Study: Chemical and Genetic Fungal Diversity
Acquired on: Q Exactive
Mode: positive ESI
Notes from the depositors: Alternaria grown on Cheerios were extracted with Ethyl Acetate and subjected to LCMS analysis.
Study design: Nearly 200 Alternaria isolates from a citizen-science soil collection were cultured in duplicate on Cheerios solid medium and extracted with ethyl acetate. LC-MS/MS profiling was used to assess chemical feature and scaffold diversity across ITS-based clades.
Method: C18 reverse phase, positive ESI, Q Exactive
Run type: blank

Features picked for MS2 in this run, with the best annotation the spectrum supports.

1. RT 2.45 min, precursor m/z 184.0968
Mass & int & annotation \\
67.0543 & 53 & C5H7+ \\
81.0699 & 164 & C6H9+ \\
83.0491 & 82 & C5H7O+ \\
84.9596 & 159 &  \\
93.0698 & 67 & C7H9+ \\
97.0648 & 69 & C6H9O+ \\
121.1011 & 160 &  \\
123.0440 & 81 & C7H7O2+ \\
123.1167 & 56 &  \\
125.0596 & 354 & C7H9O2+ \\
139.0753 & 436 & C8H11O2+ \\
141.0544 & 55 & C7H9O3+ \\
142.0861 & 55 & C7H12NO2+ \\
157.0859 & 52 & C8H13O3+ \\
166.0857 & 109 & C9H12NO2+ \\
167.0701 & 250 & C9H11O3+ \\
167.1064 & 96 &  \\
184.0963 & 999 & C9H14NO3+ (precursor) \\
The ion is C9H14NO3+.

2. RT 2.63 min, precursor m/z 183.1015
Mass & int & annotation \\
67.0543 & 141 & C5H7+ \\
81.0698 & 362 & C6H9+ \\
83.0491 & 187 & C5H7O+ \\
84.9596 & 310 &  \\
93.0698 & 168 & C7H9+ \\
97.0647 & 161 & C6H9O+ \\
121.1011 & 341 & C9H13+ \\
123.0439 & 170 & C7H7O2+ \\
123.1167 & 118 &  \\
125.0596 & 807 & C7H9O2+ \\
139.0753 & 999 & C8H11O2+ \\
142.0862 & 133 &  \\
157.0858 & 119 & C8H13O3+ \\
165.0909 & 125 & C10H13O2+ \\
166.0856 & 240 &  \\
167.0701 & 554 & C9H11O3+ \\
167.1064 & 208 &  \\
183.1014 & 770 & C10H15O3+ (precursor) \\
The ion is C10H15O3+.

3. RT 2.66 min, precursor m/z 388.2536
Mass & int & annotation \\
87.0441 & 37 &  \\
89.0596 & 999 & C4H9O2+ \\
90.0630 & 26 &  \\
107.0703 & 25 &  \\
131.0703 & 25 &  \\
133.0859 & 836 & C6H13O3+ \\
134.0891 & 28 &  \\
177.1121 & 338 & C8H17O4+ \\
221.1384 & 53 &  \\
239.1492 & 22 &  \\
283.1746 & 61 & C12H27O7+ \\
327.2000 & 47 & C14H31O8+ \\
371.2271 & 596 & C16H35O9+ \\
372.2310 & 38 &  \\
Octaethylene glycol, OCCOCCOCCOCCOCCOCCOCCOCCO; C16H34O9, [M+NH4]+. No standard was run. Likely class: Organooxygen compounds.
Possible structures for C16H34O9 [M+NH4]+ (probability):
Octaethylene glycol, OCCOCCOCCOCCOCCOCCOCCOCCO: 0.92
other: 0.08

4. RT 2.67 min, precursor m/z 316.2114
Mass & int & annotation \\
62.0603 & 49 & C2H8NO+ \\
81.0700 & 46 & C6H9+ \\
102.0913 & 999 & C5H12NO+ \\
115.0389 & 21 &  \\
123.1166 & 220 & C9H15+ \\
216.1228 & 65 & C10H18NO4+ \\
316.2113 & 375 & C16H30NO5+ (precursor) \\
Likely formula C16H29NO5 ([M+H]+, ion C16H30NO5+). Likely class: Fatty Acyls.
Possible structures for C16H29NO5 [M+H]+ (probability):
COC(=O)CCC(=O)OCCN1C(C)(C)CC(O)CC1(C)C: 0.11
CC1(C)CC(OC(=O)CCCC(=O)O)CC(C)(C)N1CCO (in silico): 0.03
COC(=O)CCC(=O)OC1CC(C)(C)N(CCO)C(C)(C)C1 (in silico): 0.03
other: 0.83

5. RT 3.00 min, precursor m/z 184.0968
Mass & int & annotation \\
67.0543 & 53 & C5H7+ \\
81.0698 & 130 & C6H9+ \\
83.0490 & 71 & C5H7O+ \\
84.9596 & 118 &  \\
93.0698 & 63 & C7H9+ \\
97.0647 & 61 & C6H9O+ \\
111.0439 & 48 & C6H7O2+ \\
121.1010 & 128 &  \\
123.0439 & 71 & C7H7O2+ \\
125.0596 & 337 & C7H9O2+ \\
139.0752 & 396 & C8H11O2+ \\
142.0861 & 58 & C7H12NO2+ \\
157.0857 & 53 & C8H13O3+ \\
165.0908 & 55 &  \\
166.0856 & 104 & C9H12NO2+ \\
167.0701 & 251 & C9H11O3+ \\
167.1064 & 78 &  \\
184.0963 & 999 & C9H14NO3+ (precursor) \\
The ion is C9H14NO3+.

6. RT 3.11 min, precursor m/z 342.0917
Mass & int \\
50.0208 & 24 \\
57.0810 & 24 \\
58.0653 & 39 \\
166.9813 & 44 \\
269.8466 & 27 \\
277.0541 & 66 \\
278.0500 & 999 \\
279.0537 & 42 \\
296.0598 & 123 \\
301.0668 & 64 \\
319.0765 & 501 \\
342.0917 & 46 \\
Unassigned.

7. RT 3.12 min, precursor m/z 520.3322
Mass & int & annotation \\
87.0439 & 100 & C4H7O2+ \\
89.0596 & 999 & C4H9O2+ \\
107.0705 & 20 &  \\
131.0701 & 24 & C6H11O3+ \\
133.0858 & 636 & C6H13O3+ \\
177.1122 & 193 & C8H17O4+ \\
503.3053 & 91 & C22H47O12+ \\
C22H46O12, seen as [M+NH4]+. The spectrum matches undecaethylene glycol, OCCOCCOCCOCCOCCOCCOCCOCCOCCOCCOCCO (MSI level 2). Compound class: Organooxygen compounds.

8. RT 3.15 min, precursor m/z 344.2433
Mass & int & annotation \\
84.0807 & 38 &  \\
85.0644 & 81 & C5H9O+ \\
101.0231 & 108 & C4H5O3+ \\
102.0913 & 62 & C5H12NO+ \\
123.1169 & 36 &  \\
144.0653 & 26 &  \\
145.0494 & 164 & C6H9O4+ \\
162.0761 & 29 &  \\
184.1689 & 33 &  \\
187.0960 & 89 & C9H15O4+ \\
202.1074 & 69 & C9H16NO4+ \\
204.1227 & 238 & C9H18NO4+ \\
212.9502 & 30 &  \\
244.1290 & 33 &  \\
244.1540 & 999 & C12H22NO4+ \\
245.1557 & 31 &  \\
280.0462 & 61 &  \\
344.2425 & 830 & C18H34NO5+ (precursor) \\
Likely formula C18H33NO5 ([M+H]+, ion C18H34NO5+). Likely class: Fatty Acyls.
Possible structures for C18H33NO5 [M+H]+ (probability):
CC(C)OC(=O)CCC(=O)OCCN1C(C)(C)CC(O)CC1(C)C (in silico): 0.08
COC(C)C(=O)CCC(=O)OCCN1C(C)(C)CC(O)CC1(C)C: 0.06
CCCOC(=O)CCC(=O)OCCN1C(C)(C)CC(O)CC1(C)C (in silico): 0.04
other: 0.82

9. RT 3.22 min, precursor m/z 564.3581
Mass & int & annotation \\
87.0440 & 134 & C4H7O2+ \\
89.0596 & 999 & C4H9O2+ \\
131.0703 & 24 & C6H11O3+ \\
133.0858 & 331 & C6H13O3+ \\
177.1120 & 51 & C8H17O4+ \\
547.3311 & 25 & C24H51O13+ \\
C24H50O13, [M+NH4]+: dodecaethylene glycol or an isomer (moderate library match). OCCOCCOCCOCCOCCOCCOCCOCCOCCOCCOCCOCCO. Belongs to Organic oxygen compounds / Organooxygen compounds.

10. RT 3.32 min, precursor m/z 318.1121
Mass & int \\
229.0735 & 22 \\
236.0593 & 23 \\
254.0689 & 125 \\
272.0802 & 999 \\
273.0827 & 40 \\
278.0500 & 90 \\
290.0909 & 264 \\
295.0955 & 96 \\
Unknown.

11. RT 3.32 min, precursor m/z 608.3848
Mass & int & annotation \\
87.0441 & 110 & C4H7O2+ \\
89.0596 & 999 & C4H9O2+ \\
131.0703 & 21 &  \\
133.0858 & 420 & C6H13O3+ \\
177.1117 & 88 & C8H17O4+ \\
194.1174 & 41 &  \\
[M+NH4]+ of C26H54O14. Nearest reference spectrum HO-PEG13-OH, OCCOCCOCCOCCOCCOCCOCCOCCOCCOCCOCCOCCOCCO; the fit is partial, so an isomer is as likely.

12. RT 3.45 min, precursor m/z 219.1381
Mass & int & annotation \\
57.0701 & 45 & C4H9+ \\
85.0283 & 84 & C4H5O2+ \\
113.0594 & 94 & C6H9O2+ \\
121.0644 & 47 & C8H9O+ \\
145.1009 & 41 & C11H13+ \\
149.0960 & 55 & C10H13O+ \\
159.0800 & 45 & C11H11O+ \\
163.0751 & 194 & C10H11O2+ \\
164.0831 & 191 & C10H12O2+• \\
172.9518 & 43 &  \\
177.0908 & 999 & C11H13O2+ \\
177.9738 & 38 &  \\
178.0954 & 54 &  \\
191.0701 & 105 &  \\
191.1063 & 109 & C12H15O2+ \\
201.0540 & 71 &  \\
201.0898 & 59 &  \\
219.1376 & 670 & C14H19O2+ (precursor) \\
The ion is C14H19O2+.
Possible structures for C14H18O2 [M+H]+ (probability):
2,2,7,7-tetramethyl-3,6-dihydrofuro[3,2-g][1]benzofuran, CC1(C)Cc2ccc3c(c2O1)OC(C)(C)C3: 0.12
3,8-dimethyl-2,3,4,7,8,9-hexahydropyrano[2,3-g]chromene, CC1COc2cc3c(cc2C1)OCC(C)C3: 0.05
2,2-dimethyl-7-(2-methylprop-2-enoxy)-3H-1-benzofuran, C=C(C)COc1cccc2c1OC(C)(C)C2: 0.04
other: 0.79

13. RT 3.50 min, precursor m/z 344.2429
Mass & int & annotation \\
62.0603 & 48 & C2H8NO+ \\
81.0699 & 45 & C6H9+ \\
84.0807 & 38 &  \\
101.0232 & 53 & C4H5O3+ \\
102.0914 & 999 & C5H12NO+ \\
103.0946 & 27 &  \\
119.0339 & 29 &  \\
123.1168 & 181 & C9H15+ \\
128.1073 & 36 &  \\
184.1695 & 21 &  \\
194.9408 & 30 &  \\
212.9510 & 23 &  \\
217.9564 & 35 &  \\
244.1536 & 69 & C12H22NO4+ \\
344.2429 & 385 & C18H34NO5+ (precursor) \\
Likely formula C18H33NO5 ([M+H]+, ion C18H34NO5+). Likely class: Fatty Acyls.
Possible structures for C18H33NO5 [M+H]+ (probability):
CCCOC(=O)CCC(=O)OC1CC(C)(C)N(CCO)C(C)(C)C1 (in silico): 0.07
CC(C)OC(=O)CCC(=O)OC1CC(C)(C)N(CCO)C(C)(C)C1 (in silico): 0.04
other: 0.89

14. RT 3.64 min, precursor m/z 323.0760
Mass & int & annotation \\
191.0706 & 165 & C11H11O3+ \\
213.0550 & 225 & C13H9O3+ \\
215.0699 & 100 & C13H11O3+ \\
217.0857 & 110 & C13H13O3+ \\
219.0650 & 999 & C12H11O4+ \\
220.0686 & 74 &  \\
232.0683 & 71 &  \\
240.9672 & 96 &  \\
243.0653 & 344 & C14H11O4+ \\
245.0444 & 178 & C13H9O5+ \\
259.0604 & 69 & C14H11O5+ \\
261.0755 & 686 & C14H13O5+ \\
262.0784 & 66 &  \\
263.0551 & 328 & C13H11O6+ \\
269.0448 & 170 & C15H9O5+ \\
272.0804 & 130 &  \\
287.0552 & 55 & C15H11O6+ \\
305.0642 & 119 &  \\
Likely formula C15H14O8 ([M+H]+, ion C15H15O8+).
Possible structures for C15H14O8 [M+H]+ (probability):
COc1cc(O)c(C(=O)O)c(C2=CC(=O)OC2(C)CC(=O)O)c1: 0.32
COc1cc(O)c2c(c1)C1(CC(=O)O)OC(=O)CC1(C)OC2=O: 0.08
COc1cc(O)c2c(c1)C(=CC(=O)O)C(C)(CC(=O)O)OC2=O: 0.06
other: 0.54

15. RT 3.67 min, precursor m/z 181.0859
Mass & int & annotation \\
95.0490 & 191 & C6H7O+ \\
97.0647 & 208 & C6H9O+ \\
98.9841 & 987 &  \\
111.0439 & 272 & C6H7O2+ \\
113.9636 & 782 &  \\
123.0439 & 542 & C7H7O2+ \\
123.0803 & 240 & C8H11O+ \\
125.0596 & 883 & C7H9O2+ \\
127.0154 & 450 &  \\
131.9741 & 466 &  \\
139.0752 & 999 & C8H11O2+ \\
141.0545 & 261 & C7H9O3+ \\
141.9585 & 189 &  \\
142.0860 & 277 &  \\
159.9690 & 288 &  \\
165.0908 & 399 &  \\
166.0855 & 252 &  \\
167.0701 & 555 & C9H11O3+ \\
The ion is C10H13O3+.

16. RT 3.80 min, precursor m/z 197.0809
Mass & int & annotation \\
81.0698 & 250 & C6H9+ \\
97.0283 & 126 & C5H5O2+ \\
100.0392 & 108 &  \\
109.0647 & 274 & C7H9O+ \\
111.0803 & 158 & C7H11O+ \\
115.0388 & 181 & C5H7O3+ \\
125.0232 & 506 & C6H5O3+ \\
125.0596 & 343 & C7H9O2+ \\
135.0803 & 104 & C9H11O+ \\
137.0596 & 641 & C8H9O2+ \\
139.0389 & 383 & C7H7O3+ \\
139.0752 & 250 & C8H11O2+ \\
142.0497 & 459 &  \\
153.0908 & 999 & C9H13O2+ \\
156.1017 & 151 &  \\
180.1017 & 304 &  \\
181.0857 & 488 &  \\
197.0808 & 834 & C10H13O4+ (precursor) \\
The ion is C10H13O4+.

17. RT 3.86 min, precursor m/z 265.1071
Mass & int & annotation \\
57.0703 & 131 & C4H9+ \\
81.0700 & 168 & C6H9+ \\
95.0856 & 283 & C7H11+ \\
99.0439 & 139 & C5H7O2+ \\
109.1012 & 184 & C8H13+ \\
121.1012 & 160 & C9H13+ \\
135.1167 & 143 & C10H15+ \\
139.0391 & 372 & C7H7O3+ \\
139.0751 & 182 & C8H11O2+ \\
159.1165 & 191 & C12H15+ \\
168.0780 & 886 & C9H12O3+• \\
173.0056 & 184 &  \\
203.1071 & 341 & C13H15O2+ \\
224.0906 & 141 &  \\
241.1048 & 185 &  \\
247.0952 & 156 &  \\
247.1699 & 148 &  \\
265.1065 & 999 & C14H17O5+ (precursor) \\
The ion is C14H17O5+.

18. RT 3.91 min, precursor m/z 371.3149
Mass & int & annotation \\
55.0544 & 106 & C4H7+ \\
57.0702 & 404 & C4H9+ \\
70.0844 & 133 &  \\
70.0882 & 115 &  \\
71.0855 & 373 & C5H11+ \\
81.0698 & 104 &  \\
83.0492 & 89 & C5H7O+ \\
99.0437 & 64 &  \\
101.0596 & 880 & C5H9O2+ \\
111.0440 & 710 & C6H7O2+ \\
113.0593 & 71 &  \\
129.0544 & 999 & C6H9O3+ \\
147.0652 & 848 & C6H11O4+ \\
208.9025 & 60 &  \\
213.0408 & 61 &  \\
227.9868 & 57 &  \\
275.0804 & 75 &  \\
354.8279 & 61 &  \\
Level 2: Di(2-ethylhexyl) adipate | C22H42O4 | [M+H]+ | CCCCC(CC)COC(=O)CCCCC(=O)OCC(CC)CCCC. Belongs to Fatty Acyls.

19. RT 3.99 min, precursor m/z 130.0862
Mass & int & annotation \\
55.0545 & 139 & C4H7+ \\
57.0701 & 239 & C4H9+ \\
67.0543 & 124 & C5H7+ \\
69.0699 & 166 & C5H9+ \\
71.0491 & 138 & C4H7O+ \\
74.0236 & 407 & C2H4NO2+ \\
74.0964 & 265 & C4H12N+ \\
83.0855 & 121 &  \\
84.0443 & 999 & C4H6NO+ \\
84.0807 & 643 & C5H10N+ \\
85.0650 & 174 & C5H9O+ \\
88.0757 & 256 & C4H10NO+ \\
97.0076 & 463 &  \\
102.0912 & 123 & C5H12NO+ \\
108.0384 & 111 &  \\
112.0756 & 266 & C6H10NO+ \\
120.0238 & 183 &  \\
130.0863 & 922 & C6H12NO2+ (precursor) \\
The ion is C6H12NO2+. Likely class: Carboxylic acids and derivatives.
Possible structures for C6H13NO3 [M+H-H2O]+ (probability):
CC(C)C(O)C(N)C(=O)O: 0.06
Hydroxyisoleucine, CC(O)C(C)C(N)C(=O)O: 0.04
other: 0.90

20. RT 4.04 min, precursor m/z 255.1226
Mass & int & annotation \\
57.0701 & 210 & C4H9+ \\
69.0699 & 36 &  \\
71.0856 & 31 &  \\
81.0698 & 48 & C6H9+ \\
83.0855 & 35 &  \\
93.0698 & 31 &  \\
95.0854 & 37 &  \\
97.0647 & 33 &  \\
121.1012 & 30 &  \\
139.0386 & 52 & C7H7O3+ \\
153.0545 & 111 & C8H9O3+ \\
163.1118 & 31 &  \\
171.0651 & 312 & C8H11O4+ \\
199.0598 & 57 & C9H11O5+ \\
209.1176 & 30 &  \\
227.1276 & 999 & C12H19O4+ \\
228.1309 & 77 &  \\
255.1219 & 248 & C13H19O5+ (precursor) \\
Ion formula probably C13H19O5+.

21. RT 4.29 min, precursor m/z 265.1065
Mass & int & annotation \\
69.0698 & 117 & C5H9+ \\
81.0700 & 199 & C6H9+ \\
83.0491 & 198 & C5H7O+ \\
93.0699 & 144 & C7H9+ \\
95.0857 & 228 & C7H11+ \\
121.1010 & 122 & C9H13+ \\
139.0390 & 744 & C7H7O3+ \\
159.1167 & 168 & C12H15+ \\
168.0780 & 601 & C9H12O3+• \\
173.0052 & 157 &  \\
175.0013 & 166 &  \\
177.0909 & 116 & C11H13O2+ \\
203.1067 & 999 & C13H15O2+ \\
224.0900 & 140 &  \\
243.0999 & 126 &  \\
247.0969 & 256 & C14H15O4+ \\
247.1691 & 112 &  \\
265.1060 & 823 & C14H17O5+ (precursor) \\
The ion is C14H17O5+.

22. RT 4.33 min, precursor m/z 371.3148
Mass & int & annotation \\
55.0546 & 60 & C4H7+ \\
57.0702 & 109 & C4H9+ \\
71.0857 & 233 & C5H11+ \\
81.0700 & 54 &  \\
83.0491 & 89 & C5H7O+ \\
89.0594 & 72 &  \\
101.0597 & 633 & C5H9O2+ \\
102.0909 & 105 &  \\
111.0437 & 495 & C6H7O2+ \\
129.0543 & 999 & C6H9O3+ \\
147.0651 & 826 & C6H11O4+ \\
152.8634 & 55 &  \\
353.7387 & 63 &  \\
Level 2: Di(2-ethylhexyl) adipate | C22H42O4 | [M+H]+ | C(CC)(CCCC)COC(=O)CCCCC(=O)OCC(CC)CCCC Regioisomers cannot be ruled out by MS2. (Fatty Acyls)

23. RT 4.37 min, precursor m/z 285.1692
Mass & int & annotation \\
70.0556 & 24 &  \\
89.0597 & 456 & C4H9O2+ \\
91.0543 & 32 &  \\
105.0698 & 21 &  \\
107.0855 & 148 & C8H11+ \\
109.0647 & 40 &  \\
117.0698 & 30 &  \\
133.0651 & 36 &  \\
133.0859 & 149 & C6H13O3+ \\
135.0804 & 999 & C9H11O+ \\
136.0835 & 45 &  \\
161.0958 & 73 &  \\
179.1066 & 239 & C11H15O2+ \\
223.1336 & 28 &  \\
285.1703 & 50 & C15H25O5+ (precursor) \\
Likely formula C15H24O5 ([M+H]+, ion C15H25O5+). Likely class: Phenol ethers.
Possible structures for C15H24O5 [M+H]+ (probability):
CC1=CC2OCCOCCOCCOCCOC2C=C1: 0.14
2-[2-[2-[2-(3-methylphenoxy)ethoxy]ethoxy]ethoxy]ethanol, Cc1cccc(OCCOCCOCCOCCO)c1: 0.11
2-[2-[2-[2-(4-methylphenoxy)ethoxy]ethoxy]ethoxy]ethanol, Cc1ccc(OCCOCCOCCOCCO)cc1: 0.11
other: 0.64

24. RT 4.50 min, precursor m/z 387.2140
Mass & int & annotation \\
163.0364 & 27 & C7H8NaO3+ \\
247.1667 & 624 & C14H24NaO2+ \\
248.1704 & 55 &  \\
387.2137 & 999 & C21H32NaO5+ (precursor) \\
Likely formula C21H32O5 ([M+Na]+, ion C21H32NaO5+).
Possible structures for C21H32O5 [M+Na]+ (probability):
Talarolutin B, CC1CC(=O)C2=C(O1)OC1(C)CCC3C(C)(C)C(O)CC(O)C3(C)C1C2: 0.22
Tricycloalternarene 6a, CC(CCC(O)C(C)(C)O)C1=CCC2(C)OC3=C(CC12)C(=O)CCC3O: 0.11
Tricycloalternarene E, CC(CO)CCCC(C)C1=CCC2(C)OC3=C(CC12O)C(=O)C(O)CC3: 0.11
Tricycloalternarene 6b, CC(CCC(O)C(C)(C)O)C1=CCC2(C)OC3=C(CC12)C(=O)C(O)CC3: 0.08
other: 0.48

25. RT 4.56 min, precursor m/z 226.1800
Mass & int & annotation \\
81.0698 & 223 & C6H9+ \\
83.0854 & 202 & C6H11+ \\
84.9596 & 144 &  \\
90.9766 & 130 &  \\
95.0855 & 213 & C7H11+ \\
97.1011 & 121 & C7H13+ \\
107.0854 & 158 & C8H11+ \\
121.1011 & 149 & C9H13+ \\
143.9967 & 116 &  \\
162.0072 & 316 &  \\
163.1479 & 263 & C12H19+ \\
180.1745 & 590 & C12H22N+ \\
181.1584 & 115 & C12H21O+ \\
184.0965 & 342 &  \\
185.0999 & 117 &  \\
198.1853 & 98 & C12H24NO+ \\
209.1533 & 150 & C13H21O2+ \\
226.1798 & 999 & C13H24NO2+ (precursor) \\
The ion is C13H24NO2+.

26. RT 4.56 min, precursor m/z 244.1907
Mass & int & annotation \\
57.0701 & 25 &  \\
69.0699 & 25 &  \\
81.0698 & 72 & C6H9+ \\
83.0854 & 60 & C6H11+ \\
93.0696 & 22 &  \\
95.0855 & 61 & C7H11+ \\
97.1012 & 40 & C7H13+ \\
107.0855 & 45 & C8H11+ \\
111.0806 & 28 &  \\
121.1010 & 35 &  \\
163.1481 & 117 & C12H19+ \\
173.1323 & 38 &  \\
180.1745 & 202 & C12H22N+ \\
181.1586 & 55 & C12H21O+ \\
198.1852 & 53 & C12H24NO+ \\
208.1689 & 38 &  \\
226.1799 & 999 & C13H24NO2+ \\
227.1835 & 66 &  \\
Likely formula C13H25NO3 ([M+H]+, ion C13H26NO3+). Likely class: Fatty Acyls.
Possible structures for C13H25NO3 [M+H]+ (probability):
13-amino-13-oxotridecanoic acid, NC(=O)CCCCCCCCCCCC(=O)O (in silico): 0.21
other: 0.79

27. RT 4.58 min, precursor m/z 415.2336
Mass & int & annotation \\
58.0654 & 999 & C3H8N+ \\
86.0964 & 79 & C5H12N+ \\
91.0543 & 26 & C7H7+ \\
132.0806 & 138 & C9H10N+ \\
171.1493 & 156 & C9H19N2O+ \\
188.0704 & 32 & C11H10NO2+ \\
189.1016 & 135 & C11H13N2O+ \\
199.1437 & 90 & C10H19N2O2+ \\
217.0975 & 119 & C12H13N2O2+ \\
238.1550 & 29 & C12H20N3O2+ \\
256.1806 & 359 & C16H22N3+ \\
284.1758 & 29 & C17H22N3O+ \\
302.1497 & 135 & C16H20N3O3+ \\
312.1703 & 365 & C18H22N3O2+ \\
313.1729 & 26 &  \\
330.1794 & 114 &  \\
358.2122 & 58 & C20H28N3O3+ \\
415.2331 & 155 & C22H31N4O4+ (precursor) \\
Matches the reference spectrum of Tentoxin. Formula C22H30N4O4, ion [M+H]+, structure CN1C(=O)C(CC(C)C)NC(=O)C(C)N(C)C(=O)CNC(=O)C1=Cc1ccccc1. Regioisomers cannot be ruled out by MS2. Belongs to Organic acids and derivatives / Carboxylic acids and derivatives.

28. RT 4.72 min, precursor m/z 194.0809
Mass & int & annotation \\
81.0698 & 355 & C6H9+ \\
95.0854 & 52 & C7H11+ \\
105.0698 & 75 & C8H9+ \\
109.0647 & 391 & C7H9O+ \\
112.0756 & 64 & C6H10NO+ \\
113.9636 & 320 &  \\
122.0963 & 58 & C8H12N+ \\
123.0803 & 54 & C8H11O+ \\
131.9742 & 197 &  \\
133.0647 & 110 & C9H9O+ \\
137.0596 & 999 & C8H9O2+ \\
140.0341 & 56 & C6H6NO3+ \\
150.0912 & 112 & C9H12NO+ \\
151.0753 & 129 & C9H11O2+ \\
154.9902 & 72 &  \\
156.1018 & 51 &  \\
178.0861 & 426 &  \\
179.0702 & 77 &  \\
The ion is C10H12NO3+.

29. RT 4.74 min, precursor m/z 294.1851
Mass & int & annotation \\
91.0542 & 716 & C7H7+ \\
105.0699 & 475 & C8H9+ \\
117.0698 & 478 & C9H9+ \\
129.0696 & 38 &  \\
141.0695 & 31 &  \\
155.0853 & 146 & C12H11+ \\
178.0776 & 44 &  \\
179.0853 & 57 & C14H11+ \\
191.0854 & 245 & C15H11+ \\
192.0911 & 29 &  \\
204.0933 & 31 &  \\
205.1011 & 86 & C16H13+ \\
218.1086 & 120 & C17H14+• \\
233.1323 & 999 & C18H17+ \\
234.1359 & 93 &  \\
257.0804 & 29 &  \\
258.0841 & 73 &  \\
294.1849 & 259 & C20H24NO+ (precursor) \\
The ion is C20H24NO+. Likely class: Dibenzocycloheptenes.
